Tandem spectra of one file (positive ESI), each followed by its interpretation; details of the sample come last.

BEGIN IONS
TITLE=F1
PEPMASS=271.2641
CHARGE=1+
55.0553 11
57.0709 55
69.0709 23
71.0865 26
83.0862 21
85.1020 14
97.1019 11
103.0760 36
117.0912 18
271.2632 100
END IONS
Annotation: Ion C17H35O2+, likely [M+H]+ of C17H34O2; structure open. Class: Fatty Acyls. RT 64.0 min.
Structure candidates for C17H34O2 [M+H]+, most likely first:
- Methyl hexadecanoate, CCCCCCCCCCCCCCCC(=O)OC, p=38%
- other, p=62%
Peaks:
- m/z 55.0553 C4H7+
- m/z 57.0709 C4H9+
- m/z 69.0709 C5H9+
- m/z 71.0865 C5H11+
- m/z 83.0862 C6H11+
- m/z 85.1020 C6H13+
- m/z 97.1019 C7H13+
- m/z 103.0760 C5H11O2+
- m/z 117.0912 C6H13O2+
- m/z 271.2632 C17H35O2+ precursor

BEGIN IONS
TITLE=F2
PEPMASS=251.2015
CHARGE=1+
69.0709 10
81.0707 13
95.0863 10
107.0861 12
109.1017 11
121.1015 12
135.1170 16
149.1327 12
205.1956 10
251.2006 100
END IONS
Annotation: Ion C16H27O2+, likely [M+H]+ of C16H26O2; structure open. RT 64.0 min.
Structure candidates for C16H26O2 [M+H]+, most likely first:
- Sclareolide, CC1(C)CCCC2(C)C1CCC1(C)OC(=O)CC12, p=11%
- other, p=89%
Peaks:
- m/z 69.0709 C5H9+
- m/z 81.0707 C6H9+
- m/z 95.0863 C7H11+
- m/z 107.0861 C8H11+
- m/z 109.1017 C8H13+
- m/z 121.1015 C9H13+
- m/z 135.1170 C10H15+
- m/z 149.1327 C11H17+
- m/z 205.1956 C15H25+
- m/z 251.2006 C16H27O2+ precursor

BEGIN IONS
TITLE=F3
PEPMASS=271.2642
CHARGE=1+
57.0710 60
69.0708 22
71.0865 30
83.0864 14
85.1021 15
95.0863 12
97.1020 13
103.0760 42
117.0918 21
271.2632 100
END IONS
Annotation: Ion C17H35O2+, likely [M+H]+ of C17H34O2; structure open. RT 64.0 min.
Structure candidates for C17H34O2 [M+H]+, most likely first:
- Methyl hexadecanoate, CCCCCCCCCCCCCCCC(=O)OC, p=38%
- other, p=62%
Peaks:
- m/z 57.0710 C4H9+
- m/z 69.0708 C5H9+
- m/z 71.0865 C5H11+
- m/z 83.0864 C6H11+
- m/z 85.1021 C6H13+
- m/z 95.0863 C7H11+
- m/z 97.1020 C7H13+
- m/z 103.0760 C5H11O2+
- m/z 117.0918 C6H13O2+
- m/z 271.2632 C17H35O2+ precursor

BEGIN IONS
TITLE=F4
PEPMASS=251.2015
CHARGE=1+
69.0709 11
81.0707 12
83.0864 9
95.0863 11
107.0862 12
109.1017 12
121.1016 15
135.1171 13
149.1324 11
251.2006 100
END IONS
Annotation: Ion C16H27O2+, likely [M+H]+ of C16H26O2; structure open. RT 64.0 min.
Structure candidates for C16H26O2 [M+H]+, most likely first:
- Sclareolide, CC1(C)CCCC2(C)C1CCC1(C)OC(=O)CC12, p=11%
- other, p=89%
Peaks:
- m/z 69.0709 C5H9+
- m/z 81.0707 C6H9+
- m/z 83.0864 C6H11+
- m/z 95.0863 C7H11+
- m/z 107.0862 C8H11+
- m/z 109.1017 C8H13+
- m/z 121.1016 C9H13+
- m/z 135.1171 C10H15+
- m/z 149.1324 C11H17+
- m/z 251.2006 C16H27O2+ precursor

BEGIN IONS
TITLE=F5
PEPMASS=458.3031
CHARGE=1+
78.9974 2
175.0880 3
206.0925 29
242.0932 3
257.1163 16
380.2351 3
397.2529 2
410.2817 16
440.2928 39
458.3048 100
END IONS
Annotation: Ion formula C26H40N3O4+; adduct and structure open. RT 64.1 min.
Peaks:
- m/z 175.0880 C10H11N2O+
- m/z 242.0932 C13H12N3O2+
- m/z 380.2351 C23H30N3O2+
- m/z 410.2817 C25H36N3O2+
- m/z 440.2928 C26H38N3O3+
- m/z 458.3048 C26H40N3O4+ precursor

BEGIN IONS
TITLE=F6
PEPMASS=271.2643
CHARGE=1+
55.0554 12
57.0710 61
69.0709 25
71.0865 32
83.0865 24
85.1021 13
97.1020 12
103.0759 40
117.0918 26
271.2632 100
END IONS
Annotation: Ion C17H35O2+, likely [M+H]+ of C17H34O2; structure open. Class: Fatty Acyls. RT 64.1 min.
Structure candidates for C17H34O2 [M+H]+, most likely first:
- Methyl hexadecanoate, CCCCCCCCCCCCCCCC(=O)OC, p=37%
- other, p=63%
Peaks:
- m/z 55.0554 C4H7+
- m/z 57.0710 C4H9+
- m/z 69.0709 C5H9+
- m/z 71.0865 C5H11+
- m/z 83.0865 C6H11+
- m/z 85.1021 C6H13+
- m/z 97.1020 C7H13+
- m/z 103.0759 C5H11O2+
- m/z 117.0918 C6H13O2+
- m/z 271.2632 C17H35O2+ precursor

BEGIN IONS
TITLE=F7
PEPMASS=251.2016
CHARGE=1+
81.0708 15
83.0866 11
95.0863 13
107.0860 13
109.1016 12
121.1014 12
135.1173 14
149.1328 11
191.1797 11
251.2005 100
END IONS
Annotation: C16H26O2, [M+H]+: Sclareolide or an isomer (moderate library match). CC1(C)CCCC2(C)C1CCC1(C)OC(=O)CC12. RT 64.1 min.
Peaks:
- m/z 81.0708 C6H9+
- m/z 83.0866 C6H11+
- m/z 95.0863 C7H11+
- m/z 107.0860 C8H11+
- m/z 109.1016 C8H13+
- m/z 121.1014 C9H13+
- m/z 135.1173 C10H15+
- m/z 149.1328 C11H17+
- m/z 191.1797 C14H23+
- m/z 251.2005 C16H27O2+ precursor

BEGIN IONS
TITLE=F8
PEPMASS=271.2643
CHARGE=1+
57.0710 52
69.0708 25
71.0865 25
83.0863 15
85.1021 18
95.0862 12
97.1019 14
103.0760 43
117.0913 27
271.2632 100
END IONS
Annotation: Ion C17H35O2+, likely [M+H]+ of C17H34O2; structure open. Class: Fatty Acyls. RT 64.1 min.
Structure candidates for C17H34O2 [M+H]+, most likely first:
- Methyl hexadecanoate, CCCCCCCCCCCCCCCC(=O)OC, p=38%
- other, p=62%
Peaks:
- m/z 57.0710 C4H9+
- m/z 69.0708 C5H9+
- m/z 71.0865 C5H11+
- m/z 83.0863 C6H11+
- m/z 85.1021 C6H13+
- m/z 95.0862 C7H11+
- m/z 97.1019 C7H13+
- m/z 103.0760 C5H11O2+
- m/z 117.0913 C6H13O2+
- m/z 271.2632 C17H35O2+ precursor

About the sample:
Species: Streptomyces coelicolor
Instrument: Diones UltiMate 3000
Preparation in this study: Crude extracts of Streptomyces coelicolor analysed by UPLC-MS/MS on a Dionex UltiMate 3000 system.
Data set: Streptomyces data August 2019
Keywords: Streptomyces
Repository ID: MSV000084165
